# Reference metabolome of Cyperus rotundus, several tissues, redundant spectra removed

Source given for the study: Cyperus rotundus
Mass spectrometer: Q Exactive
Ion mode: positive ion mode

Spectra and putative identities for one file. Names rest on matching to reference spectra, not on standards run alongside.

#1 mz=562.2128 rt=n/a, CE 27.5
{"ions": [[69.0342,35],[85.0290,79,"C4H5O2+"],[87.0082,257,"C3H3O3+"],[87.0446,23],[97.0288,1000,"C5H5O2+"],[105.0185,150,"C3H5O4+"],[115.0393,27],[201.0392,399,"C8H9O6+"],[219.0499,94,"C8H11O7+"],[345.0824,24]]}
Call: Ion formula probably C24H36NO14+. (p = 0.85)

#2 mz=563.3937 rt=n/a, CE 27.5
{"ions": [[67.0550,971,"C5H7+"],[79.0548,739,"C6H7+"],[81.0704,1000,"C6H9+"],[91.0547,517,"C7H7+"],[93.0703,762,"C7H9+"],[95.0860,715,"C7H11+"],[105.0702,515,"C8H9+"],[107.0857,496,"C8H11+"],[121.1013,413,"C9H13+"],[545.3832,682,"C33H53O6+ (H2O lost)"]]}
Call: The ion is C33H55O7+. (p = 0.96)

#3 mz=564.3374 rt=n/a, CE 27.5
{"ions": [[67.0550,584,"C5H7+"],[79.0548,467,"C6H7+"],[81.0705,703,"C6H9+"],[91.0547,334,"C7H7+"],[93.0704,500,"C7H9+"],[105.0702,295,"C8H9+"],[107.0859,320,"C8H11+"],[255.1591,426,"C14H23O4+"],[269.1747,1000,"C15H25O4+"],[349.2375,409]]}
Call: Likely formula C27H46O11 ([M+NH4]+, ion C27H50NO11+). (p = 0.94)

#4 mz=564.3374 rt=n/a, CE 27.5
{"ions": [[67.0550,410,"C5H7+"],[79.0549,353,"C6H7+"],[81.0705,555,"C6H9+"],[91.0548,330,"C7H7+"],[93.0703,431,"C7H9+"],[107.0859,281,"C8H11+"],[147.0440,348,"C9H7O2+"],[255.1594,392,"C14H23O4+"],[269.1744,1000,"C15H25O4+"],[349.2372,495]]}
Call: Likely formula C27H46O11 ([M+NH4]+, ion C27H50NO11+). (p = 0.94)

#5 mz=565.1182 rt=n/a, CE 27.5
{"ions": [[69.0342,74,"C4H5O+"],[81.0342,79,"C5H5O+"],[85.0290,119,"C4H5O2+"],[87.0082,58,"C3H3O3+"],[109.0288,70,"C6H5O2+"],[127.0391,94,"C6H7O3+"],[153.0181,75,"C7H5O4+"],[287.0548,168,"C15H11O6+"],[302.0418,111,"C15H10O7+•"],[317.0653,1000,"C16H13O7+"]]}
Call: Isorhamnetin 3-(6''-malonylglucoside), COc1cc(-c2oc3cc(O)cc(O)c3c(=O)c2OC2OC(COC(=O)CC(=O)O)C(O)C(O)C2O)ccc1O or a close isomer (C25H24O15, [M+H]+). (p = 0.90).
Chance of each structure for C25H24O15 [M+H]+: Isorhamnetin 3-(6''-malonylglucoside), COc1cc(-c2oc3cc(O)cc(O)c3c(=O)c2OC2OC(COC(=O)CC(=O)O)C(O)C(O)C2O)ccc1O: 48%; none of these: 52%

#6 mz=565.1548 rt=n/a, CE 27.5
{"ions": [[121.0286,436,"C7H5O2+"],[295.0597,740,"C17H11O5+"],[307.0602,531,"C18H11O5+"],[325.0703,698,"C18H13O6+"],[337.0701,472,"C19H13O6+"],[379.0810,672],[391.0803,578],[409.0916,814],[427.1025,1000,"C22H19O9+"],[511.1232,620,"C26H23O11+ (3 H2O lost)"]]}
Call: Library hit: Isoschaftoside; C26H28O14; [M+H]+; O=c1cc(-c2ccc(O)cc2)oc2c(C3OC(CO)C(O)C(O)C3O)c(O)c(C3OCC(O)C(O)C3O)c(O)c12. The isomer Schaftoside (O=c1cc(-c2ccc(O)cc2)oc2c(C3OCC(O)C(O)C3O)c(O)c(C3OC(CO)C(O)C(O)C3O)c(O)c12) fits about as well. Class: Phenylpropanoids and polyketides / Flavonoids.

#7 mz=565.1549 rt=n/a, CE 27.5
{"ions": [[85.0290,27],[153.0182,50,"C7H5O4+"],[287.0547,1000,"C15H11O6+"],[315.0496,22],[317.0654,119,"C16H13O7+"],[343.0807,36],[385.0912,75,"C20H17O8+"],[565.1539,45,"C26H29O14+ precursor"]]}
Call: Likely formula C26H28O14 ([M+H]+, ion C26H29O14+). Class: Flavonoids. (p = 0.97)

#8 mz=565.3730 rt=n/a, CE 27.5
{"ions": [[67.0550,1000,"C5H7+"],[79.0549,815,"C6H7+"],[81.0704,751,"C6H9+"],[91.0547,417,"C7H7+"],[93.0703,911,"C7H9+"],[95.0860,538,"C7H11+"],[107.0858,578,"C8H11+"],[121.1013,852,"C9H13+"],[261.2210,478,"C18H29O+"],[335.2573,543,"C21H35O3+"]]}
Call: Likely formula C32H52O8 ([M+H]+, ion C32H53O8+). (p = 0.95)
